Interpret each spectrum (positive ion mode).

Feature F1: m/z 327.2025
89.0602 999 C4H9O2+ from *CCOCCO
133.0859 786 C6H13O3+ from *CCOCCOCCO
177.1120 142 C8H17O4+ from *CCOCCOCCOCCO
327.2015 58 C14H31O8+ precursor
Assignment: heptaethylene glycol, OCCOCCOCCOCCOCCOCCOCCO; C14H30O8, [M+H]+. No standard was run. Likely class: Organooxygen compounds. (p = 0.98). RT 418 s.
Structure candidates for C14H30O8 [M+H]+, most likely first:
  heptaethylene glycol, OCCOCCOCCOCCOCCOCCOCCO (98%)
  other (2%)

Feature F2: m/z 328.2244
70.0658 198 C4H8N+
72.0814 68 C4H10N+
86.0969 75 C5H12N+
89.0602 930
90.0635 288
133.0860 607
134.0893 352
136.0756 44 C8H10NO+
169.1334 203 C9H17N2O+
177.1120 110
178.1153 111
183.1492 115 C10H19N2O+
197.1283 160 C10H17N2O2+
211.1440 76 C11H19N2O2+
215.1390 569 C10H19N2O3+
215.9896 238
229.1546 999 C11H21N2O3+ (loss of C5H9NO)
263.9049 100
264.8727 114
282.8834 85
283.1748 59
328.2225 207 C16H30N3O4+ precursor
Assignment: Likely formula C16H29N3O4 ([M+H]+, ion C16H30N3O4+). (p = 0.97). RT 419 s.
Structure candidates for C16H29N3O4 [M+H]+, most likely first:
  Diprotin B, CC(C)CC(NC(=O)C1CCCN1C(=O)C(N)C(C)C)C(=O)O (8%)
  CCC(C)C(NC(=O)C1CCCN1C(=O)C(N)C(C)C)C(=O)O (4%)
  Leu-Pro-Val, CC(C)CC(N)C(=O)N1CCCC1C(=O)NC(C(=O)O)C(C)C (3%)
  other (85%)

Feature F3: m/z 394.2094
137.0596 232 C8H9O2+
179.1065 876 C11H15O2+
185.1647 45
197.1171 999 C11H17O3+
216.1250 107
251.1024 50
Assignment: Likely formula C17H28O9 ([M+NH4]+, ion C17H32NO9+). (p = 0.91). RT 429 s.

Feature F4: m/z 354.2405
128.0707 81 C6H10NO2+
209.1647 115 C12H21N2O+
210.1487 999 C12H20NO2+
227.1751 147 C12H23N2O2+
228.1593 69 C12H22NO3+
308.8998 63
336.2277 78 C18H30N3O3+ (loss of H2O)
337.2119 366 C18H29N2O4+ (loss of NH3)
354.2380 260 C18H32N3O4+ precursor
Assignment: Ion formula C18H32N3O4+; adduct and structure open. (p = 1.00). RT 430 s.

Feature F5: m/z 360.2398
106.0865 94 C4H12NO2+
123.1170 223 C9H15+
146.1175 911 C7H16NO2+
360.2379 999 C18H34NO6+ precursor
Assignment: Likely formula C18H33NO6 ([M+H]+, ion C18H34NO6+). (p = 0.95). RT 430 s.
Structure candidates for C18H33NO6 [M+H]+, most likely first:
  COC(=O)CCC(=O)OC1CC(C)(C)N(OCC(C)(C)O)C(C)(C)C1 (4%)
  CC(C)(O)CON1C(C)(C)CC(OC(=O)CCCC(=O)O)CC1(C)C (3%)
  CC1(C)CC(O)CC(C)(C)N1CCOCCOC(=O)CCCC(=O)O (in silico) (3%)
  other (90%)

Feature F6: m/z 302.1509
70.0658 119 C4H8N+
84.0813 54 C5H10N+
86.0969 183 C5H12N+
88.0397 40 C3H6NO2+
102.0916 157 C5H12NO+
114.0552 155 C5H8NO2+
116.0708 183 C5H10NO2+
123.1168 51 C9H15+
129.1024 55 C6H13N2O+
130.0651 94 C9H8N+
132.0807 154 C9H10N+
143.1178 68 C7H15N2O+
144.0808 152 C10H10N+
147.1127 50 C6H15N2O2+
159.0916 942 C10H11N2+
170.0599 225 C11H8NO+
171.0762 101 C7H11N2O3+
172.0754 46 C11H10NO+
194.9408 53
201.1232 124
215.1155 408
217.0140 44
237.9083 115
239.0702 280
256.0967 112 C15H14NO3+ (loss of CH6N2)
256.8825 46
257.1285 87 C15H17N2O2+ (loss of CH3NO)
267.0700 98
279.0840 105
285.1232 999 C16H17N2O3+ (loss of NH3)
302.1489 124 C16H20N3O3+ precursor
Assignment: [M+H]+ of C16H19N3O3: trp-pro, NC(Cc1c[nH]c2ccccc12)C(=O)N1CCCC1C(=O)O, or an isomer much like it. Likely class: Carboxylic acids and derivatives. (p = 0.98). RT 433 s.
Structure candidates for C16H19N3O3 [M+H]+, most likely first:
  trp-pro, NC(Cc1c[nH]c2ccccc12)C(=O)N1CCCC1C(=O)O (98%)
  other (2%)

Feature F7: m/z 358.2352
114.0552 87 C5H8NO2+
128.0706 45 C6H10NO2+
196.1331 999 C11H18NO2+
210.1487 208 C12H20NO2+
213.1596 140 C11H21N2O2+
214.1437 140 C11H20NO3+
217.0078 96
228.1594 79 C12H22NO3+
231.1703 115 C11H23N2O3+
244.2020 40 C12H26N3O2+
255.1701 81 C13H23N2O3+
301.1757 57 C14H25N2O5+ (loss of C3H7N)
323.1964 886 C17H27N2O4+ (loss of H2O + NH3)
340.2230 144 C17H30N3O4+ (loss of H2O)
341.2068 212 C17H29N2O5+ (loss of NH3)
358.2333 120 C17H32N3O5+ precursor
Assignment: Likely formula C17H31N3O5 ([M+H]+, ion C17H32N3O5+). (p = 0.91). RT 437 s.

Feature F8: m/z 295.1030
57.0343 154 C3H5O+
61.0292 69 C2H5O2+
69.0342 114 C4H5O+
73.0291 858 C3H5O2+
85.0290 304 C4H5O2+
97.0288 428 C5H5O2+
115.0392 999 C5H7O3+
127.0391 134 C6H7O3+
133.0496 293 C5H9O4+
145.0495 225 C6H9O4+
Assignment: Ion formula C11H19O9+; adduct and structure open. (p = 1.00). RT 442 s.

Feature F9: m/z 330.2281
76.0763 68 C3H10NO+
116.1072 999 C6H14NO+
123.1170 260 C9H15+
330.2273 796 C17H32NO5+ precursor
Assignment: Likely formula C17H31NO5 ([M+H]+, ion C17H32NO5+). Likely class: Fatty Acyls. (p = 0.97). RT 442 s.
Structure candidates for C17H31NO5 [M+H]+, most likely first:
  COCCN1C(C)(C)CC(OC(=O)CCCC(=O)O)CC1(C)C (in silico) (9%)
  COCCN1C(C)(C)CC(OC(=O)CCC(=O)OC)CC1(C)C (in silico) (6%)
  other (85%)

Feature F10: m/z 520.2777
52.9563 44
70.0658 233 C4H8N+
73.8824 44
82.9023 42
85.9223 42
86.0970 189 C5H12N+
189.1511 42
196.1444 75 C10H18N3O+
197.1283 70 C10H17N2O2+
199.1803 49 C11H23N2O+
208.2059 51 C14H26N+
214.1548 326 C10H20N3O2+
217.1643 43
224.1393 85 C11H18N3O2+
242.1497 82 C11H20N3O3+
279.1338 999 C14H19N2O4+
304.3655 83
405.3818 44
405.4585 56
405.4720 64
450.0059 43
502.4980 185
516.7715 41
Assignment: Ion formula C25H38N5O7+; adduct and structure open. (p = 0.90). RT 442 s.
Structure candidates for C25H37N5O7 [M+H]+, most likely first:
  CCC(C)C(NC(=O)C(C)NC(=O)CN)C(=O)N1CCCC1C(=O)NC(Cc1ccc(O)cc1)C(=O)O (in silico) (5%)
  CCC(C)C(N)C(=O)NC(CCC(N)=O)C(=O)N1CCCC1C(=O)NC(Cc1ccc(O)cc1)C(=O)O (in silico) (3%)
  CC(C)CC(N)C(=O)NC(CCC(N)=O)C(=O)N1CCCC1C(=O)NC(Cc1ccc(O)cc1)C(=O)O (in silico) (3%)
  other (89%)

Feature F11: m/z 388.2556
89.0602 902 C4H9O2+ from *CCOCCO
133.0859 999 C6H13O3+ from *CCOCCOCCO
177.1120 314 C8H17O4+ from *CCOCCOCCOCCO
371.2272 192 C16H35O9+ (loss of NH3)
Assignment: Octaethylene glycol, OCCOCCOCCOCCOCCOCCOCCOCCO; C16H34O9, [M+NH4]+. No standard was run. Likely class: Organooxygen compounds. (p = 0.90). RT 445 s.
Structure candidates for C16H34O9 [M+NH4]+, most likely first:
  Octaethylene glycol, OCCOCCOCCOCCOCCOCCOCCOCCO (90%)
  other (10%)

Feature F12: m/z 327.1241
89.0602 677
98.9846 132
103.0545 149 C8H7+
119.0493 90 C8H7O+
121.0649 86 C8H9O+
131.0492 999 C9H7O+
133.0284 169 C8H5O2+
133.0859 558
137.0597 846 C8H9O2+
147.0440 890 C9H7O2+
149.0597 304 C9H9O2+
150.0676 143 C9H10O2+•
151.0753 80 C9H11O2+
161.0597 360 C10H9O2+
162.0674 363 C10H10O2+•
163.0753 176 C10H11O2+
165.0547 211 C9H9O3+
173.0597 118 C11H9O2+
177.0545 995 C10H9O3+
178.0624 133 C10H10O3+•
179.0702 112 C10H11O3+
185.0596 297 C12H9O2+
230.8684 89
248.8785 94
249.0907 145 C17H13O2+ (loss of C2H6O3)
262.8773 105
263.9047 78
267.1015 117 C17H15O3+ (loss of C2H4O2)
277.0858 350 C18H13O3+ (loss of CH6O2)
279.1016 139 C18H15O3+ (loss of CH4O2)
281.1495 104
295.0965 408 C18H15O4+ (loss of CH4O)
297.1122 131 C18H17O4+ (loss of CH2O)
303.9211 136
309.1118 223 C19H17O4+ (loss of H2O)
327.1230 380 C19H19O5+ precursor
Assignment: Ion formula C19H19O5+; adduct and structure open. (p = 0.92). RT 445 s.

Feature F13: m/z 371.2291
89.0602 999 C4H9O2+ from *CCOCCO
133.0860 774 C6H13O3+ from *CCOCCOCCO
177.1121 146 C8H17O4+ from *CCOCCOCCOCCO
216.2354 45
230.1466 43
Assignment: Octaethylene glycol, OCCOCCOCCOCCOCCOCCOCCOCCO; C16H34O9, [M+H]+. No standard was run. Likely class: Organooxygen compounds. (p = 0.92). RT 446 s.
Structure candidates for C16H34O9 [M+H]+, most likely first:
  Octaethylene glycol, OCCOCCOCCOCCOCCOCCOCCOCCO (92%)
  other (8%)

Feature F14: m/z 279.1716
70.0658 79 C4H8N+
80.9484 51
86.0970 999 C5H12N+
120.0809 778 C8H10N+
149.0233 194 C8H5O3+
166.0862 219 C9H12NO2+
213.9224 120
214.9221 141
215.8679 91
215.8746 91
219.0569 42
221.0183 45
231.9330 43
232.9327 67
233.1649 43 C14H21N2O+ (loss of CH2O2)
251.1066 343
261.0904 45
279.1698 168 C15H23N2O3+ precursor
Assignment: Likely formula C15H22N2O3 ([M+H]+, ion C15H23N2O3+). Likely class: Carboxylic acids and derivatives. (p = 0.94). RT 457 s.

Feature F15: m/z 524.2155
121.8722 43
137.0596 999 C8H9O2+
147.0440 130 C9H7O2+
161.0596 280 C10H9O2+
163.0754 92 C10H11O2+
173.0598 69 C11H9O2+
179.0702 56 C10H11O3+
215.2686 121
215.2748 883
277.0859 69 C18H13O3+
279.1015 53 C18H15O3+
295.1497 46 C23H19+
297.1119 347 C18H17O4+
309.1118 81
315.1223 78 C18H19O5+
327.1229 42 C19H19O5+
370.8423 42
384.2977 43
397.9499 54
407.3938 73
407.4225 152
451.9440 42
471.1574 52
Assignment: Likely formula C25H30O11 ([M+NH4]+, ion C25H34NO11+). (p = 0.91). RT 458 s.
Structure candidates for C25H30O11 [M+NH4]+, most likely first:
  COc1cc(C2Oc3c(OC4OC(CO)C(O)C(O)C4O)cc(C=CCO)cc3C2CO)ccc1O (6%)
  COc1cc(C2Oc3cc(C=CCO)ccc3OC2CO)ccc1OC1OC(CO)C(O)C(O)C1O (in silico) (4%)
  other (90%)

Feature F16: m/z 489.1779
85.0289 104 C4H5O2+
86.0968 45
131.0491 54 C9H7O+
137.0596 999 C8H9O2+
147.0440 173 C9H7O2+
161.0597 336 C10H9O2+
162.0675 45
163.0751 128 C10H11O2+
173.0594 151 C11H9O2+
215.8351 549
249.0915 40 C17H13O2+
251.1060 44 C17H15O2+
265.0858 59 C17H13O3+
277.0861 170 C18H13O3+
279.1016 92 C18H15O3+
297.1122 389 C18H17O4+
304.3668 71
309.1118 153 C19H17O4+
405.3020 42
405.3901 41
Assignment: Ion formula C25H29O10+; adduct and structure open. (p = 1.00). RT 459 s.

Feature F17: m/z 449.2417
70.0658 227 C4H8N+
193.0970 124 C10H13N2O2+
229.1545 999 C11H21N2O3+
Assignment: Likely formula C22H32N4O6 ([M+H]+, ion C22H33N4O6+). Likely class: Polypeptides. (p = 0.95). RT 460 s.

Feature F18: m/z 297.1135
123.0441 34 C7H7O2+
137.0597 539 C8H9O2+
147.0439 293 C9H7O2+
149.0597 64 C9H9O2+
173.0596 309 C11H9O2+
214.9176 22
219.0803 75 C16H11O+ (loss of C2H6O3)
232.9228 74
232.9282 68
237.0909 146 C16H13O2+ (loss of C2H4O2)
247.0752 111 C17H11O2+ (loss of CH6O2)
250.9332 52
250.9388 46
251.1065 258 C17H15O2+ (loss of CH2O2)
265.0858 288 C17H13O3+ (loss of CH4O)
269.0808 23 C16H13O4+ (loss of C2H4)
269.1170 47 C17H17O3+ (loss of CO)
279.1015 209 C18H15O3+ (loss of H2O)
282.0883 34
297.1121 999 C18H17O4+ precursor
Assignment: Ion formula C18H17O4+; adduct and structure open. (p = 1.00) May be an in-source fragment of F15. RT 460 s.

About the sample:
Sample origin: Euploea core
MS platform: Q Exactive
Study design: Untargeted metabolomics of a gut segment (midgut, MG1) from the butterfly Euploea core.
Project: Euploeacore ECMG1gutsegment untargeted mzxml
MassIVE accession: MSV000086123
